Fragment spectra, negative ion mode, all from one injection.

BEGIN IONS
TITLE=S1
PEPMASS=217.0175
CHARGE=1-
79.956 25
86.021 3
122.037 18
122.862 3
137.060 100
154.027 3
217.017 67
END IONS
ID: C8H9O5S-; most likely C8H10O5S as [M-H]-. No structure assigned. Likely class: Organic sulfuric acids and derivatives. Estimated probability 0.87. It comes off at 0.4 min. CE 57.
Possible structures for C8H10O5S [M-H]- (probability): 2-methoxy-4-methylphenol sulfate, COc1cc(C)ccc1OS(=O)(=O)O: 39%; other: 61%
Annotated peaks: 137.060 C8H9O2-; 217.017 C8H9O5S- (precursor)

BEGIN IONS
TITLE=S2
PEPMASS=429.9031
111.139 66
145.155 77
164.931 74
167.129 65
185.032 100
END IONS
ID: No confident match or formula. It comes off at 0.4 min. CE 57.

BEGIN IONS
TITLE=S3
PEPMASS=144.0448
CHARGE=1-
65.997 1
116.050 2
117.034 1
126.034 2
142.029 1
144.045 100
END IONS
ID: C9H6NO-; most likely C9H7NO as [M-H]-. No structure assigned. Likely class: Indoles and derivatives. Estimated probability 1.00. It comes off at 0.4 min. CE 57.
Annotated peaks: 65.997 C3NO-; 116.050 C8H6N-; 117.034 C8H5O-; 144.045 C9H6NO- (precursor)

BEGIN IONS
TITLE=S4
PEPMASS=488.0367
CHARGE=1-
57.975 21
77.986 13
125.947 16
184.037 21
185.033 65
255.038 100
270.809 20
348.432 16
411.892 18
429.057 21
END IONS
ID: Not annotated. It comes off at 0.4 min. CE 57.

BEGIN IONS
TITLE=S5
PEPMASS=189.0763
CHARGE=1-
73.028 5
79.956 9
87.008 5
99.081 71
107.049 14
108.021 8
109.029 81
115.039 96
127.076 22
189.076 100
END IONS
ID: Composition C8H13O5-; not identified further. Estimated probability 1.00. It comes off at 0.4 min. CE 57.
Annotated peaks: 73.028 C3H5O2-; 87.008 C3H3O3-; 99.081 C6H11O-; 107.049 C7H7O-; 109.029 C6H5O2-; 115.039 C5H7O3-; 127.076 C7H11O2-; 189.076 C8H13O5- (precursor)

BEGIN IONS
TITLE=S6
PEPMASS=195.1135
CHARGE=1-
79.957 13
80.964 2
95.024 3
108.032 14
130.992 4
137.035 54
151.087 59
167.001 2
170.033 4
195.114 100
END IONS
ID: C10H15N2O2-; most likely C10H16N2O2 as [M-H]-. No structure assigned. Estimated probability 0.98. It comes off at 0.4 min. CE 57.
Possible structures for C10H16N2O2 [M-H]- (probability): CC(C)Cc1ncc(C(C)O)[nH]c1=O (in silico): 13%; CCC(C)c1ncc(C(C)O)[nH]c1=O (in silico): 5%; CC(C)Cc1cnc(C(C)O)c(=O)[nH]1 (in silico): 4%; other: 78%
Annotated peaks: 95.024 C4H3N2O-; 137.035 C6H5N2O2-; 151.087 C8H11N2O-; 195.114 C10H15N2O2- (precursor)

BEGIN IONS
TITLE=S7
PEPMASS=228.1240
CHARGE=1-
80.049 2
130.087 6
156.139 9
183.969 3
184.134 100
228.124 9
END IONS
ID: C11H18NO4-; most likely C11H19NO4 as [M-H]-. No structure assigned. Likely class: Carboxylic acids and derivatives. Estimated probability 0.99. It comes off at 0.5 min. CE 57.
Annotated peaks: 130.087 C6H12NO2-; 156.139 C9H18NO-; 184.134 C10H18NO2-; 228.124 C11H18NO4- (precursor)

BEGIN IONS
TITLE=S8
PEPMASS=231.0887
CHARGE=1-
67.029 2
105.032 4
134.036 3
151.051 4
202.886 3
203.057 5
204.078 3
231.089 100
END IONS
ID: Ion formula probably C11H11N4O2-. Estimated probability 0.83. It comes off at 0.5 min. CE 57.
Possible structures for C11H12N4O2 [M-H]- (probability): O=C1NC(=Cc2c[nH]cn2)C(=O)N2CCCC12 (in silico): 20%; other: 80%
Annotated peaks: 67.029 C3H3N2-; 134.036 C6H4N3O-; 151.051 C7H7N2O2-; 203.057 C9H7N4O2-; 204.078 C10H10N3O2-; 231.089 C11H11N4O2- (precursor)

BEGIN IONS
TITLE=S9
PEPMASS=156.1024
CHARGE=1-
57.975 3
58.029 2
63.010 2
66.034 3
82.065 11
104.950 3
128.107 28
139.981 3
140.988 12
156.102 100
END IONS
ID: Composition C8H14NO2-; not identified further. Estimated probability 0.99. It comes off at 0.5 min. CE 57.
Annotated peaks: 58.029 C2H4NO-; 66.034 C4H4N-; 82.065 C5H8N-; 128.107 C7H14NO-; 156.102 C8H14NO2- (precursor)

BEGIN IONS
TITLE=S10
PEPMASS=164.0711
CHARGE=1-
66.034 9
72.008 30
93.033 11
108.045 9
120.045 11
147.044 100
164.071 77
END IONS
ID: Composition C9H10NO2-; not identified further. Estimated probability 1.00. It comes off at 0.5 min. CE 57.
Annotated peaks: 66.034 C4H4N-; 72.008 C2H2NO2-; 93.033 C6H5O-; 108.045 C6H6NO-; 120.045 C7H6NO-; 147.044 C9H7O2-; 164.071 C9H10NO2- (precursor)

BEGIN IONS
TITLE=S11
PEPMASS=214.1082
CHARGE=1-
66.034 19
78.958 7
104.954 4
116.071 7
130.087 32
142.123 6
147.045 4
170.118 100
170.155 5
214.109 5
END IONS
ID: C10H16NO4-; most likely C10H17NO4 as [M-H]-. No structure assigned. Estimated probability 0.96. It comes off at 0.5 min. CE 57.
Possible structures for C10H17NO4 [M-H]- (probability): 4-methyl-2-(2-oxobutanoylamino)pentanoic acid, CCC(=O)C(=O)NC(CC(C)C)C(=O)O: 24%; Dihydrokainic acid, CC(C)C1CNC(C(=O)O)C1CC(=O)O: 4%; 4-methyl-2-(4-oxobutanoylamino)pentanoic acid, CC(C)CC(NC(=O)CCC=O)C(=O)O: 4%; CCC(=O)C(=O)NC(C(=O)O)C(C)CC (in silico): 3%; other: 65%
Annotated peaks: 66.034 C4H4N-; 116.071 C5H10NO2-; 130.087 C6H12NO2-; 142.123 C8H16NO-; 147.045 C9H7O2-; 170.118 C9H16NO2-; 214.109 C10H16NO4- (precursor)

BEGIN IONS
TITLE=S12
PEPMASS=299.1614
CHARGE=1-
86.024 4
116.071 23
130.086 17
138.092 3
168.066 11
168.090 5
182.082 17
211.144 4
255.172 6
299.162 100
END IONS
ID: C14H23N2O5-; most likely C14H24N2O5 as [M-H]-. No structure assigned. Likely class: Carboxylic acids and derivatives. Estimated probability 1.00. It comes off at 0.5 min. CE 57.
Annotated peaks: 86.024 C3H4NO2-; 116.071 C5H10NO2-; 130.086 C6H12NO2-; 138.092 C8H12NO-; 168.066 C8H10NO3-; 182.082 C9H12NO3-; 211.144 C11H19N2O2-; 255.172 C13H23N2O3-; 299.162 C14H23N2O5- (precursor)

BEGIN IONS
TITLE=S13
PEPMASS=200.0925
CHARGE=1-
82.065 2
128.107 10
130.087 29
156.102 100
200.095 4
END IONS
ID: Composition C9H14NO4-; not identified further. Estimated probability 1.00. It comes off at 0.5 min. CE 57.
Annotated peaks: 128.107 C7H14NO-; 130.087 C6H12NO2-; 156.102 C8H14NO2-

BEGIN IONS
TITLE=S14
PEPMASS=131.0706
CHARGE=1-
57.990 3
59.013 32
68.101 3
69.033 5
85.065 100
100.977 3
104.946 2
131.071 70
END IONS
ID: Composition C6H11O3-; not identified further. Estimated probability 1.00. It comes off at 0.5 min. CE 57.
Annotated peaks: 59.013 C2H3O2-; 69.033 C4H5O-; 85.065 C5H9O-; 131.071 C6H11O3- (precursor)

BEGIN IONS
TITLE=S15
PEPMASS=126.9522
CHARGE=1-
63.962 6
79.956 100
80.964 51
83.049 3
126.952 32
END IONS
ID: CH3O3S2-; most likely CH4O3S2 as [M-H]-. No structure assigned. Estimated probability 0.99. It comes off at 0.5 min. CE 57.
Possible structures for CH4O3S2 [M-H]- (probability): sulfanylmethanesulfonic acid, O=S(=O)(O)CS: 38%; sulfosulfanylmethane, CSS(=O)(=O)O: 37%; other: 25%
Annotated peaks: 80.964 HO3S-; 126.952 CH3O3S2- (precursor)

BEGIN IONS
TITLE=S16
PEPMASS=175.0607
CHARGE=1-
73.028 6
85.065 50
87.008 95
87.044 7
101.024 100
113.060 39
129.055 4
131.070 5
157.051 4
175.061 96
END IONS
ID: Composition C7H11O5-; not identified further. Estimated probability 1.00. It comes off at 0.5 min. CE 57.
Annotated peaks: 73.028 C3H5O2-; 85.065 C5H9O-; 87.008 C3H3O3-; 87.044 C4H7O2-; 101.024 C4H5O3-; 113.060 C6H9O2-; 129.055 C6H9O3-; 131.070 C6H11O3-; 175.061 C7H11O5- (precursor)

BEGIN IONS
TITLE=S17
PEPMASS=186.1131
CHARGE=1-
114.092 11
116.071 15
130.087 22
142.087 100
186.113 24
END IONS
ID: C9H16NO3-; most likely C9H17NO3 as [M-H]-. No structure assigned. Likely class: Carboxylic acids and derivatives. Estimated probability 0.97. It comes off at 0.5 min. CE 57.
Annotated peaks: 114.092 C6H12NO-; 116.071 C5H10NO2-; 130.087 C6H12NO2-; 142.087 C7H12NO2-; 186.113 C9H16NO3- (precursor)

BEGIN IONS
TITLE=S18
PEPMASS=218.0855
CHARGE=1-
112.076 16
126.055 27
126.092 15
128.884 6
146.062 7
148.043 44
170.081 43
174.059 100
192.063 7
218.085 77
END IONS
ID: C9H16NO3S-; most likely C9H17NO3S as [M-H]-. No structure assigned. Likely class: Carboxylic acids and derivatives. Estimated probability 0.98. It comes off at 0.6 min. CE 57.
Possible structures for C9H17NO3S [M-H]- (probability): Met-C4:0, CCCC(=O)NC(CCSC)C(=O)O: 44%; 2-(2-methylpropanoylamino)-4-methylsulfanylbutanoic acid, CSCCC(NC(=O)C(C)C)C(=O)O (in silico): 5%; CSCCC(NC(C)CC=O)C(=O)O (in silico): 4%; other: 47%
Annotated peaks: 112.076 C6H10NO-; 126.055 C6H8NO2-; 126.092 C7H12NO-; 146.062 C9H8NO-; 148.043 C5H10NO2S-; 170.081 C8H12NO3-; 174.059 C7H12NO2S-; 218.085 C9H16NO3S- (precursor)

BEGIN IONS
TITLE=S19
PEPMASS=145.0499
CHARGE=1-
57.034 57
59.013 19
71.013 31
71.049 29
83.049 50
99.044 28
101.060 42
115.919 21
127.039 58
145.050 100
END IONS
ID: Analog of 3-Hydroxyglutaric acid (O=C(O)CC(O)CC(=O)O); mass difference -1.9793, +CH2 -O. So [M-H]- of C6H10O4. The link is tentative. It comes off at 0.6 min. CE 57.
Annotated peaks: 57.034 C3H5O-; 59.013 C2H3O2-; 83.049 C5H7O-; 99.044 C5H7O2-; 101.060 C5H9O2-; 127.039 C6H7O3-; 145.050 C6H9O4- (precursor)

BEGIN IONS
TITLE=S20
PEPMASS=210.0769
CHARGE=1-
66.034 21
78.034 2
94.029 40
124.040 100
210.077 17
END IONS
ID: Composition C10H12NO4-; not identified further. Estimated probability 1.00. It comes off at 0.6 min. CE 57.
Annotated peaks: 66.034 C4H4N-; 94.029 C5H4NO-; 124.040 C6H6NO2-; 210.077 C10H12NO4- (precursor)

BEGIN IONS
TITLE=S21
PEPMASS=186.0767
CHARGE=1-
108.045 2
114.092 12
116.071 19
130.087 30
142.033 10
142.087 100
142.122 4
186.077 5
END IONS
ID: C8H12NO4-; most likely C8H13NO4 as [M-H]-. No structure assigned. Likely class: Carboxylic acids and derivatives. Estimated probability 0.99. It comes off at 0.6 min. CE 57.
Possible structures for C8H13NO4 [M-H]- (probability): 3-methyl-2-(2-oxopropanoylamino)butanoic acid, CC(=O)C(=O)NC(C(=O)O)C(C)C: 13%; CCC(C)C(NC(=O)C=O)C(=O)O (in silico): 6%; CC(C)CC(NC(=O)C=O)C(=O)O (in silico): 4%; CC(C)C(=O)C(=O)NC(C)C(=O)O (in silico): 3%; other: 74%
Annotated peaks: 114.092 C6H12NO-; 116.071 C5H10NO2-; 130.087 C6H12NO2-; 142.087 C7H12NO2-; 186.077 C8H12NO4- (precursor)

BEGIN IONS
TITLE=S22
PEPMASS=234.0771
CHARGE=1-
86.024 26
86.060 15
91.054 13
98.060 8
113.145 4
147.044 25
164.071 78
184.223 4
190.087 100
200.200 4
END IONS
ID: Composition C12H12NO4-; not identified further. Estimated probability 1.00. It comes off at 0.6 min. CE 57.
Annotated peaks: 86.024 C3H4NO2-; 86.060 C4H8NO-; 91.054 C7H7-; 98.060 C5H8NO-; 147.044 C9H7O2-; 164.071 C9H10NO2-; 190.087 C11H12NO2-

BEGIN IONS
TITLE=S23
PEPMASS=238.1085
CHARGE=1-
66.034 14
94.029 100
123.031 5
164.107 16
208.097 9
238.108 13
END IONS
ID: C12H16NO4-; most likely C12H17NO4 as [M-H]-. No structure assigned. Estimated probability 0.98. It comes off at 0.6 min. CE 57.
Possible structures for C12H17NO4 [M-H]- (probability): 1-(5-carboxypentyl)pyrraline, O=Cc1ccc(CO)n1CCCCCC(=O)O: 17%; 2-[2-formyl-5-(hydroxymethyl)pyrrol-1-yl]hexanoic acid, CCCCC(C(=O)O)n1c(C=O)ccc1CO: 7%; CC(C)CC(C(=O)O)n1c(C=O)ccc1CO (in silico): 5%; CCC(C)C(C(=O)O)n1c(C=O)ccc1CO (in silico): 3%; other: 68%
Annotated peaks: 66.034 C4H4N-; 94.029 C5H4NO-; 164.107 C10H14NO-; 208.097 C11H14NO3-; 238.108 C12H16NO4- (precursor)

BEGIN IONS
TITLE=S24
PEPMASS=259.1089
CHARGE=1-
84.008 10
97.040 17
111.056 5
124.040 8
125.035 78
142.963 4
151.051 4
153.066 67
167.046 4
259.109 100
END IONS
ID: C14H16N2O3, seen as [M-H]-. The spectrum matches cyclo(tyrosyl-prolyl), O=C1C(Cc2ccc(O)cc2)N=C(O)C2CCCN12 (MSI level 2). Compound class: Organic acids and derivatives / Carboxylic acids and derivatives. It comes off at 0.6 min. CE 57.
Annotated peaks: 84.008 C3H2NO2-; 97.040 C4H5N2O-; 124.040 C6H6NO2-; 125.035 C5H5N2O2-; 153.066 C7H9N2O2-; 259.109 C14H15N2O3- (precursor)

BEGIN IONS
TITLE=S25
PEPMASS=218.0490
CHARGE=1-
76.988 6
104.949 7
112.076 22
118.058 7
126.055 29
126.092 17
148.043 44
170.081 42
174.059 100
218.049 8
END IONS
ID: C8H12NO4S-; most likely C8H13NO4S as [M-H]-. No structure assigned. Likely class: Carboxylic acids and derivatives. Estimated probability 0.97. It comes off at 0.6 min. CE 57.
Possible structures for C8H13NO4S [M-H]- (probability): CSCCC(NC(=O)C(C)=O)C(=O)O (in silico): 21%; other: 79%
Annotated peaks: 76.988 CHO4-; 112.076 C6H10NO-; 126.055 C6H8NO2-; 126.092 C7H12NO-; 148.043 C5H10NO2S-; 170.081 C8H12NO3-; 174.059 C7H12NO2S-; 218.049 C8H12NO4S- (precursor)

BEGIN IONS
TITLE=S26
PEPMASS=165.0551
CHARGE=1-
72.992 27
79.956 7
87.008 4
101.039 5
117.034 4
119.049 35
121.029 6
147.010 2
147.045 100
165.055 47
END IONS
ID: Neutral formula C9H10O3 ([M-H]-); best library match 3-phenyllactic acid, SMILES O=C(O)C(O)Cc1ccccc1. Could also be Tropic acid (O=C(O)C(CO)c1ccccc1). It comes off at 0.6 min. CE 57.
Annotated peaks: 72.992 C2HO3-; 101.039 C8H5-; 117.034 C8H5O-; 119.049 C8H7O-; 147.045 C9H7O2-; 165.055 C9H9O3- (precursor)

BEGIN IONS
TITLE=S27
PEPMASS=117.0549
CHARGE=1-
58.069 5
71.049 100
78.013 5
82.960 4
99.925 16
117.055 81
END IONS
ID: Composition C5H9O3-; not identified further. Estimated probability 0.94. It comes off at 0.6 min. CE 57.
Annotated peaks: 71.049 C4H7O-; 117.055 C5H9O3- (precursor)

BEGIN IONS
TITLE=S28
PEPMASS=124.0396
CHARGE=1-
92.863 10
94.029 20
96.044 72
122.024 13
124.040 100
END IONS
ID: Composition C6H6NO2-; not identified further. Possibly formed in the source. Estimated probability 1.00. It comes off at 0.7 min. CE 57.
Annotated peaks: 94.029 C5H4NO-; 96.044 C5H6NO-; 124.040 C6H6NO2- (precursor)

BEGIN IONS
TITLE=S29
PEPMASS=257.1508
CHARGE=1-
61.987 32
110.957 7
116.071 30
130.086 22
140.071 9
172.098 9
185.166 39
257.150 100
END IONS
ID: Composition C12H21N2O4-; not identified further. Likely class: Carboxylic acids and derivatives. Estimated probability 0.99. It comes off at 0.7 min. CE 57.
Annotated peaks: 116.071 C5H10NO2-; 130.086 C6H12NO2-; 140.071 C7H10NO2-; 172.098 C8H14NO3-; 185.166 C10H21N2O-; 257.150 C12H21N2O4- (precursor)

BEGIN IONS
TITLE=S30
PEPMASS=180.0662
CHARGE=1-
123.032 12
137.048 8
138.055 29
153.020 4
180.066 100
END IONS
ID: C9H10NO3-; most likely C9H11NO3 as [M-H]-. No structure assigned. Estimated probability 0.99. It comes off at 0.7 min. CE 57.
Annotated peaks: 138.055 C7H8NO2-; 180.066 C9H10NO3- (precursor)

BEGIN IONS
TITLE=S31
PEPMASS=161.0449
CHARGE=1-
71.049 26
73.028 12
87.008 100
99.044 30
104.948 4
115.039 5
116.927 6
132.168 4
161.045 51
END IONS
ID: Composition C6H9O5-; not identified further. Estimated probability 1.00. It comes off at 0.7 min. CE 57.
Annotated peaks: 71.049 C4H7O-; 73.028 C3H5O2-; 87.008 C3H3O3-; 99.044 C5H7O2-; 115.039 C5H7O3-; 161.045 C6H9O5- (precursor)

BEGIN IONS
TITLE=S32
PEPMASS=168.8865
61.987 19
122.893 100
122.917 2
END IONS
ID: Not annotated. It comes off at 0.7 min. CE 57.

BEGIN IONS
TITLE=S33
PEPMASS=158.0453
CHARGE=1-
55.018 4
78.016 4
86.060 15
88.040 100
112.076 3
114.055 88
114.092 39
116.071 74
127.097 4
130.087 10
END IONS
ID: C6H8NO4-; most likely C6H9NO4 as [M-H]-. No structure assigned. Estimated probability 0.91. It comes off at 0.7 min. CE 57.
Possible structures for C6H9NO4 [M-H]- (probability): 2-(2-oxopropanoylamino)propanoic acid, CC(=O)C(=O)NC(C)C(=O)O: 33%; other: 67%
Annotated peaks: 55.018 C3H3O-; 86.060 C4H8NO-; 88.040 C3H6NO2-; 114.055 C5H8NO2-

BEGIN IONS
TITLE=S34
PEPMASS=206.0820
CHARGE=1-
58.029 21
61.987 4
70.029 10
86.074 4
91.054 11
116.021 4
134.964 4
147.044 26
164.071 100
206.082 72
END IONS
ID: [M-H]- of N-acetylphenylalanine (C11H13NO3); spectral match. CC(=O)NC(Cc1ccccc1)C(=O)O. It comes off at 0.7 min. CE 57.
Annotated peaks: 58.029 C2H4NO-; 70.029 C3H4NO-; 91.054 C7H7-; 147.044 C9H7O2-; 164.071 C9H10NO2-; 206.082 C11H12NO3- (precursor)

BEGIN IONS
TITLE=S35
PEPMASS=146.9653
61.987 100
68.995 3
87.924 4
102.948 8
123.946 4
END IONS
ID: Unassigned. It comes off at 0.7 min. CE 57.

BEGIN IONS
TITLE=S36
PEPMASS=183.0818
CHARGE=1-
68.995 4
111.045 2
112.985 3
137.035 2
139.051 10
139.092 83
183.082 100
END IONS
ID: Not annotated. It comes off at 0.7 min. CE 57.

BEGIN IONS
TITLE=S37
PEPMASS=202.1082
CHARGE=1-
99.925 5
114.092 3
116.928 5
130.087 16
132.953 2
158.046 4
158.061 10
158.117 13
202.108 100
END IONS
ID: C9H16NO4-; most likely C9H17NO4 as [M-H]-. No structure assigned. Likely class: Carboxylic acids and derivatives. Estimated probability 0.98. It comes off at 0.7 min. CE 57.
Annotated peaks: 114.092 C6H12NO-; 130.087 C6H12NO2-; 158.046 C6H8NO4-; 158.117 C8H16NO2-; 202.108 C9H16NO4- (precursor)

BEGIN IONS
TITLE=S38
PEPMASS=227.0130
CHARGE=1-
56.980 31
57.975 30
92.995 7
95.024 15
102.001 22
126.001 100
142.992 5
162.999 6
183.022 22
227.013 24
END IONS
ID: C8H7N2O4S-; most likely C8H8N2O4S as [M-H]-. No structure assigned. Estimated probability 0.96. It comes off at 0.7 min. CE 57.
Annotated peaks: 56.980 C2HS-; 57.975 CNS-; 95.024 C4H3N2O-; 102.001 C3H4NOS-; 126.001 C5H4NOS-; 142.992 C4H3N2O2S-; 183.022 C7H7N2O2S-; 227.013 C8H7N2O4S- (precursor)

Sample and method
Acquired on: Thermo Q Exactive HF hybrid Orbitrap
Preparation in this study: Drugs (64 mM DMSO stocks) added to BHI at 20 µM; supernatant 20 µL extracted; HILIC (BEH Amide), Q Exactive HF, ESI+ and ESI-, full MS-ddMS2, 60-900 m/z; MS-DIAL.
Dose: 20 µM
Medium: Brain Heart Infusion
Run type: medium control
Material: bacterial growth medium
Run details: sample source: bacterial growth media
Study: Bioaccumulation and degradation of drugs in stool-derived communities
